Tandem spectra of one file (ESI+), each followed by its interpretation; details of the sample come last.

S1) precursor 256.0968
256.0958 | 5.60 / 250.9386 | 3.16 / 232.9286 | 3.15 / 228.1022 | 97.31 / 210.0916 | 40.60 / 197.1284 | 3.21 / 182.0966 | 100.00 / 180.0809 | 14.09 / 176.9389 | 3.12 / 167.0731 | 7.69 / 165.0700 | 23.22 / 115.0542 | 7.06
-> Likely formula C15H13NO3 ([M+H]+, ion C15H14NO3+). Confidence 0.80. tR 625 s.
Ranked candidates for C15H13NO3 [M+H]+: O=Cc1ccc2n1C(Cc1ccccc1)C(=O)OC2: 31%; something else: 69%
Peaks: 115.0542 = C9H7+; 165.0700 = C13H9+ (C2H5NO3 lost); 180.0809 = C13H10N+ (C2H4O3 lost); 182.0966 = C13H12N+ (C2H2O3 lost); 210.0916 = C14H12NO+ (CH2O2 lost); 228.1022 = C14H14NO2+ (CO lost); 256.0958 = C15H14NO3+ precursor

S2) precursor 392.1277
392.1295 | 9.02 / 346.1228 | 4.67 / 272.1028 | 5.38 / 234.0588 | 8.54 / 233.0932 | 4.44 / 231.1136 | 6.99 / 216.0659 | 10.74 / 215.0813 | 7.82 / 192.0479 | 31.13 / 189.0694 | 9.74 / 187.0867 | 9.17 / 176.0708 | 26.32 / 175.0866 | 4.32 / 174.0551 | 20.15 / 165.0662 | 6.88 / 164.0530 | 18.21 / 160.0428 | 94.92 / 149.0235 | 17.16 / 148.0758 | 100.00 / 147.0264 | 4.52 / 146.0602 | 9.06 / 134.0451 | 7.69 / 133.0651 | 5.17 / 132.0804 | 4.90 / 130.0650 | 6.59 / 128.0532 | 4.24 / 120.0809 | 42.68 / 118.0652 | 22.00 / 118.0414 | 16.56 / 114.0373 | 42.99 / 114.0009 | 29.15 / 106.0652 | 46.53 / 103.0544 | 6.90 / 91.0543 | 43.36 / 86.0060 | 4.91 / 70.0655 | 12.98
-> Composition C18H22N3O5S+; not identified further. Confidence 1.00. tR 626 s.
Peaks: 70.0655 = C4H8N+; 86.0060 = C3H4NS+; 91.0543 = C7H7+; 103.0544 = C8H7+; 106.0652 = C7H8N+; 114.0009 = C4H4NOS+; 114.0373 = C5H8NS+; 118.0414 = C8H6O+•; 118.0652 = C8H8N+; 120.0809 = C8H10N+; 128.0532 = C6H10NS+; 130.0650 = C9H8N+; 132.0804 = C9H10N+; 133.0651 = C9H9O+; 134.0451 = C4H8NO4+; 146.0602 = C9H8NO+; 147.0264 = C9H7S+; 148.0758 = C9H10NO+; 149.0235 = C8H5O3+; 160.0428 = C6H10NO2S+; 164.0530 = C9H10NS+; 165.0662 = C8H9N2O2+; 174.0551 = C10H8NO2+; 175.0866 = C10H11N2O+; 176.0708 = C10H10NO2+; 187.0867 = C11H11N2O+; 192.0479 = C10H10NOS+; 215.0813 = C12H11N2O2+; 216.0659 = C12H10NO3+; 231.1136 = C13H15N2O2+; 234.0588 = C12H12NO2S+; 272.1028 = C14H14N3O3+; 346.1228 = C17H20N3O3S+ (CH2O2 lost); 392.1295 = C18H22N3O5S+ precursor

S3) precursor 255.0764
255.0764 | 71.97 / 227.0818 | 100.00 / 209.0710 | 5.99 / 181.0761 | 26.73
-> Likely formula C14H10N2O3 ([M+H]+, ion C14H11N2O3+). Confidence 1.00. tR 633 s.
Ranked candidates for C14H10N2O3 [M+H]+: 9H-Pyrido(3,4-b)indole-3-carboxylic acid, 1-acetyl-, CC(=O)c1nc(C(=O)O)cc2c1[nH]c1ccccc12: 15%; O=C(O)c1cc2c([nH]c3ccccc32)c(C=CO)n1 (in silico): 5%; 5-methyl-4-oxo-1H-1,10-phenanthroline-2-carboxylic acid, Cc1cc2cccnc2c2[nH]c(C(=O)O)cc(=O)c12: 3%; something else: 77%
Peaks: 181.0761 = C12H9N2+ (C2H2O3 lost); 209.0710 = C13H9N2O+ (CH2O2 lost); 227.0818 = C13H11N2O2+ (CO lost); 255.0764 = C14H11N2O3+ precursor

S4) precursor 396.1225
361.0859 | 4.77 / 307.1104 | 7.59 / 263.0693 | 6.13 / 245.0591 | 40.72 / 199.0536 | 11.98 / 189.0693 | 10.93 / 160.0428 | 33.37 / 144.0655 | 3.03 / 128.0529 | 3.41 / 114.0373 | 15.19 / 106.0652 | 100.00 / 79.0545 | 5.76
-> Likely formula C17H21N3O6S ([M+H]+, ion C17H22N3O6S+). Class: Carboxylic acids and derivatives. Confidence 0.99. tR 638 s.
Ranked candidates for C17H21N3O6S [M+H]+: CC1(C)SC(C(NC(=O)C(N)c2ccccc2)C(=O)O)N(C=O)C1C(=O)O: 20%; CC1(C)SC(C(NC(=O)C(NC=O)c2ccccc2)C(=O)O)NC1C(=O)O (in silico): 6%; something else: 74%
Peaks: 79.0545 = C6H7+; 106.0652 = C7H8N+; 114.0373 = C5H8NS+; 160.0428 = C6H10NO2S+; 245.0591 = C9H13N2O4S+; 263.0693 = C9H15N2O5S+; 307.1104 = C15H19N2O3S+ (C2H3NO3 lost); 361.0859 = C17H17N2O5S+ (H2O + NH3 lost)

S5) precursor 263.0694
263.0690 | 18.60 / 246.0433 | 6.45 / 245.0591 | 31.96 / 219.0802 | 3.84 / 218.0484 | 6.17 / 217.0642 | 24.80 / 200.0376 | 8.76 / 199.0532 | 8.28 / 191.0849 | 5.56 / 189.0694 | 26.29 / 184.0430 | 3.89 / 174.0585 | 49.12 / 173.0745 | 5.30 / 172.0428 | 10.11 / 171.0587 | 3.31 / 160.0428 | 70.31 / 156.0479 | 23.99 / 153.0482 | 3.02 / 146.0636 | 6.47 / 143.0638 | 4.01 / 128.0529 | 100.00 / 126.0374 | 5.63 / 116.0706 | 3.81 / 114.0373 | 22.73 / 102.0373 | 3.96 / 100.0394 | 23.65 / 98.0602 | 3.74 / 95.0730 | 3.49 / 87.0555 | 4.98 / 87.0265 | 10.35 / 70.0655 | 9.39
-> Likely formula C9H14N2O5S ([M+H]+, ion C9H15N2O5S+). Confidence 0.94. tR 638 s.
Ranked candidates for C9H14N2O5S [M+H]+: Penicilloic acid, CC1(C)SC(C(NC=O)C(=O)O)NC1C(=O)O: 41%; something else: 59%
Peaks: 70.0655 = C4H8N+; 87.0265 = C4H7S+; 87.0555 = C3H7N2O+; 100.0394 = C4H6NO2+; 114.0373 = C5H8NS+; 126.0374 = C6H8NS+; 128.0529 = C6H10NS+; 143.0638 = C6H11N2S+; 146.0636 = C6H12NOS+; 156.0479 = C7H10NOS+; 160.0428 = C6H10NO2S+; 172.0428 = C7H10NO2S+ (C2H5NO3 lost); 173.0745 = C7H13N2OS+ (C2H2O4 lost); 174.0585 = C7H12NO2S+ (C2H3NO3 lost); 189.0694 = C7H13N2O2S+ (C2H2O3 lost); 191.0849 = C7H15N2O2S+ (C2O3 lost); 199.0532 = C8H11N2O2S+ (CH2O2 + H2O lost); 200.0376 = C8H10NO3S+ (CH5NO2 lost); 217.0642 = C8H13N2O3S+ (CH2O2 lost); 218.0484 = C8H12NO4S+ (CH3NO lost); 245.0591 = C9H13N2O4S+ (H2O lost); 246.0433 = C9H12NO5S+ (NH3 lost); 263.0690 = C9H15N2O5S+ precursor

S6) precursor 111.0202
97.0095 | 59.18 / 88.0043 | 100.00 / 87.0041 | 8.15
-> Unknown. tR 642 s.

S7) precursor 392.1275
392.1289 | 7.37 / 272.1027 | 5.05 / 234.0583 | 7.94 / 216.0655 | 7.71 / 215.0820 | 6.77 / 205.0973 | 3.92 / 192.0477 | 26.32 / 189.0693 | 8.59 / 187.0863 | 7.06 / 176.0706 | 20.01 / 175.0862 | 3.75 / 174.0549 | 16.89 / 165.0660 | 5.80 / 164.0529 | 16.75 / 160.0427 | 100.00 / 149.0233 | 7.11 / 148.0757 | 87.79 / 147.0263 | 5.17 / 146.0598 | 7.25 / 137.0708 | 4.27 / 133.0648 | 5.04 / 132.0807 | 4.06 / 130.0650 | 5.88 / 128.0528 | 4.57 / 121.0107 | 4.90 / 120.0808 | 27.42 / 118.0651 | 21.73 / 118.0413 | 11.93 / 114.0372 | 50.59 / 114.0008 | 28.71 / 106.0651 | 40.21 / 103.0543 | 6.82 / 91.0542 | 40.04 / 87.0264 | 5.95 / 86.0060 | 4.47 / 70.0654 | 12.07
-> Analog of Ampicillin (CC1(C)SC2C(NC(=O)C(N)c3ccccc3)C(=O)N2C1C(=O)O); mass difference +42.0106, +C2H2O. Likely C18H21N3O5S, observed as [M+H]+. The link is tentative. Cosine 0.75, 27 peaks. tR 647 s.
Peaks: 70.0654 = C4H8N+; 86.0060 = C3H4NS+; 87.0264 = C4H7S+; 91.0542 = C7H7+; 103.0543 = C8H7+; 106.0651 = C7H8N+; 114.0008 = C4H4NOS+; 114.0372 = C5H8NS+; 118.0413 = C8H6O+•; 118.0651 = C8H8N+; 121.0107 = C7H5S+; 128.0528 = C6H10NS+; 130.0650 = C9H8N+; 133.0648 = C9H9O+; 137.0708 = C7H9N2O+; 146.0598 = C9H8NO+; 147.0263 = C9H7S+; 148.0757 = C9H10NO+; 160.0427 = C6H10NO2S+; 164.0529 = C9H10NS+; 165.0660 = C8H9N2O2+; 174.0549 = C10H8NO2+; 192.0477 = C10H10NOS+; 234.0583 = C12H12NO2S+; 392.1289 = C18H22N3O5S+ precursor

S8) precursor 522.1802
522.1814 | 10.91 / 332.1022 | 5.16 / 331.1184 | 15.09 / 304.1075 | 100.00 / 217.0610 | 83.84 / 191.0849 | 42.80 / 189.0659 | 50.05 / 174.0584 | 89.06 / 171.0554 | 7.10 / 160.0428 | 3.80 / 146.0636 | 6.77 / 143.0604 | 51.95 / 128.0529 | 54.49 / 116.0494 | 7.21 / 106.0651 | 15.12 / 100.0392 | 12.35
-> Likely formula C26H27N5O5S ([M+H]+, ion C26H28N5O5S+). Confidence 0.91. tR 657 s.
Peaks: 100.0392 = C4H6NO2+; 106.0651 = C7H8N+; 116.0494 = C8H6N+; 128.0529 = C6H10NS+; 143.0604 = C9H7N2+; 146.0636 = C6H12NOS+; 174.0584 = C7H12NO2S+; 189.0659 = C10H9N2O2+; 331.1184 = C19H15N4O2+; 522.1814 = C26H28N5O5S+ precursor

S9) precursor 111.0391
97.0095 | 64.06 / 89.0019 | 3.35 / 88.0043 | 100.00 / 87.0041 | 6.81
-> Unassigned. tR 659 s.

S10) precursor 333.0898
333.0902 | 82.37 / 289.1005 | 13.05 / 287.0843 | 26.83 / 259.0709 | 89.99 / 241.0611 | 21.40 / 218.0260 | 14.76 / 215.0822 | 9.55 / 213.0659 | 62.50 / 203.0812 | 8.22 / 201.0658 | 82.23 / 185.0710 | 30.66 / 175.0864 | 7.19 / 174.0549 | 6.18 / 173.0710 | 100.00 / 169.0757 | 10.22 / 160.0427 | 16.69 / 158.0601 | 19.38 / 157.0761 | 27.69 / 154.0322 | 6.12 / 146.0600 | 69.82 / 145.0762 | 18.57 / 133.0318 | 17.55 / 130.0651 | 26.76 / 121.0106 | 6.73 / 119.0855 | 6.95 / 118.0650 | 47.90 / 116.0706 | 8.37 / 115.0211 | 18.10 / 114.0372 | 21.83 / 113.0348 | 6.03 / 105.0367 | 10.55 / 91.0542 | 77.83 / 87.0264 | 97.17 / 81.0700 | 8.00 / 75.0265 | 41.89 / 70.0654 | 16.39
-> Tentative composition C16H17N2O4S+. Confidence 0.69. tR 664 s.
Peaks: 70.0654 = C4H8N+; 75.0265 = C3H7S+; 81.0700 = C6H9+; 87.0264 = C4H7S+; 91.0542 = C7H7+; 105.0367 = C4H9OS+; 113.0348 = C4H5N2O2+; 114.0372 = C5H8NS+; 115.0211 = C5H7OS+; 116.0706 = C5H10NO2+; 118.0650 = C8H8N+; 119.0855 = C9H11+; 121.0106 = C7H5S+; 130.0651 = C9H8N+; 133.0318 = C5H9O2S+; 145.0762 = C9H9N2+; 146.0600 = C9H8NO+; 154.0322 = C7H8NOS+; 157.0761 = C10H9N2+; 158.0601 = C10H8NO+; 160.0427 = C6H10NO2S+; 169.0757 = C11H9N2+; 173.0710 = C10H9N2O+; 174.0549 = C10H8NO2+; 175.0864 = C10H11N2O+; 185.0710 = C11H9N2O+; 201.0658 = C11H9N2O2+; 203.0812 = C11H11N2O2+; 213.0659 = C12H9N2O2+; 215.0822 = C12H11N2O2+; 241.0611 = C13H9N2O3+ (C3H8OS lost); 259.0709 = C13H11N2O4+ (C3H6S lost); 287.0843 = C15H15N2O2S+ (CH2O2 lost); 289.1005 = C15H17N2O2S+ (CO2 lost); 333.0902 = C16H17N2O4S+ precursor

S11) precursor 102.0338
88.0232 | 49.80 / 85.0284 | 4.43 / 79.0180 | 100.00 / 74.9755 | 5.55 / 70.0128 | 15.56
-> Not annotated. tR 664 s.

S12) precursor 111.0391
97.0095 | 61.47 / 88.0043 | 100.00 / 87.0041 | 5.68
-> No confident match or formula. tR 681 s.

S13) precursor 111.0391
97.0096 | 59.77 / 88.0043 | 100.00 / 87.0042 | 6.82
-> Unknown. tR 690 s.

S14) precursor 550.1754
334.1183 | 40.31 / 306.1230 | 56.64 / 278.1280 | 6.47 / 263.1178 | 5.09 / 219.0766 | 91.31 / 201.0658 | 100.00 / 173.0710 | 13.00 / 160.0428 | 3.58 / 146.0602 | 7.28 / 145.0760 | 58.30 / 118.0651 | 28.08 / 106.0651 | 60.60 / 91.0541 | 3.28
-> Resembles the [M+H]+ spectrum of Apalcillin (CC1(C)SC2C(NC(=O)C(NC(=O)c3c[nH]c4cccnc4c3=O)c3ccccc3)C(=O)N2C1C(=O)O, m/z 522.1442); the precursor differs by +C2H4. Ion C27H28N5O6S+, neutral C27H27N5O6S. The link is tentative. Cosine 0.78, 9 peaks. tR 701 s.
Peaks: 106.0651 = C7H8N+; 145.0760 = C9H9N2+; 173.0710 = C10H9N2O+; 219.0766 = C11H11N2O3+

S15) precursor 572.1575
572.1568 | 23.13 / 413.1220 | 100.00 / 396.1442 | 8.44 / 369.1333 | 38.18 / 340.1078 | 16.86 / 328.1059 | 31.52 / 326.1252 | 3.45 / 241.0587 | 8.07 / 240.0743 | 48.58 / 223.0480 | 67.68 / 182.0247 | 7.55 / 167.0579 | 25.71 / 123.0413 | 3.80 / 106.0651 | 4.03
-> Likely formula C27H27N5O6S ([M+Na]+, ion C27H27N5NaO6S+). Confidence 0.99. tR 702 s.
Peaks: 106.0651 = C7H8N+; 167.0579 = C9H8N2Na+; 182.0247 = C6H9NNaO2S+; 240.0743 = C11H11N3NaO2+; 241.0587 = C11H10N2NaO3+; 572.1568 = C27H27N5NaO6S+ precursor

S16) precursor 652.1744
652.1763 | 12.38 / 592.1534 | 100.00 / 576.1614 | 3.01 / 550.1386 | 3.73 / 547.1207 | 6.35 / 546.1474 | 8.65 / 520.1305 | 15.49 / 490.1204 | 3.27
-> No annotation. tR 709 s.

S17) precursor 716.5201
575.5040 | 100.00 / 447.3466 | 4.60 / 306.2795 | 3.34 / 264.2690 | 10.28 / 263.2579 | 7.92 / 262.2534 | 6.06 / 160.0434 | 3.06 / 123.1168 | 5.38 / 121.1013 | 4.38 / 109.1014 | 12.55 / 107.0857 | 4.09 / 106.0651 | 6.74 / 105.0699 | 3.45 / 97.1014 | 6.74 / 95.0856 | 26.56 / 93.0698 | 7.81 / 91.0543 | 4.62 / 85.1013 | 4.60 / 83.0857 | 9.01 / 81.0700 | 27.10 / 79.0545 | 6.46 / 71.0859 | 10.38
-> phosphatidylethanolamine; PE 34:2; C39H74NO8P; [M+H]+. Sum composition; the individual chains are not resolved. tR 715 s.
Peaks: 71.0859 = C5H11+; 79.0545 = C6H7+; 81.0700 = C6H9+; 83.0857 = C6H11+; 85.1013 = C6H13+; 91.0543 = C7H7+; 93.0698 = C7H9+; 95.0856 = C7H11+; 97.1014 = C7H13+; 106.0651 = C7H8N+; 107.0857 = C8H11+; 109.1014 = C8H13+; 121.1013 = C9H13+; 123.1168 = C9H15+; 262.2534 = C18H32N+; 264.2690 = C18H34N+; 447.3466 = C28H47O4+; 575.5040 = C37H67O4+

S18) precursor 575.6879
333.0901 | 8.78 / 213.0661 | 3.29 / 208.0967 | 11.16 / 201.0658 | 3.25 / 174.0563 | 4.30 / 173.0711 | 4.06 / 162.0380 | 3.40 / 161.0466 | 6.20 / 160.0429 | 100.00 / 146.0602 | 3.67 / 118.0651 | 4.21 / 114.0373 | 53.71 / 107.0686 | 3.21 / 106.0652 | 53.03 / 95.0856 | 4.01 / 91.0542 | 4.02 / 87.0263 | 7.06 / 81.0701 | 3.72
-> Unknown. tR 742 s.

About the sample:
Acquired on: Q Exactive
Method: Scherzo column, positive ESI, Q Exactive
Run type: blank
Study: Tomato Endophyte Positive Mode
Repository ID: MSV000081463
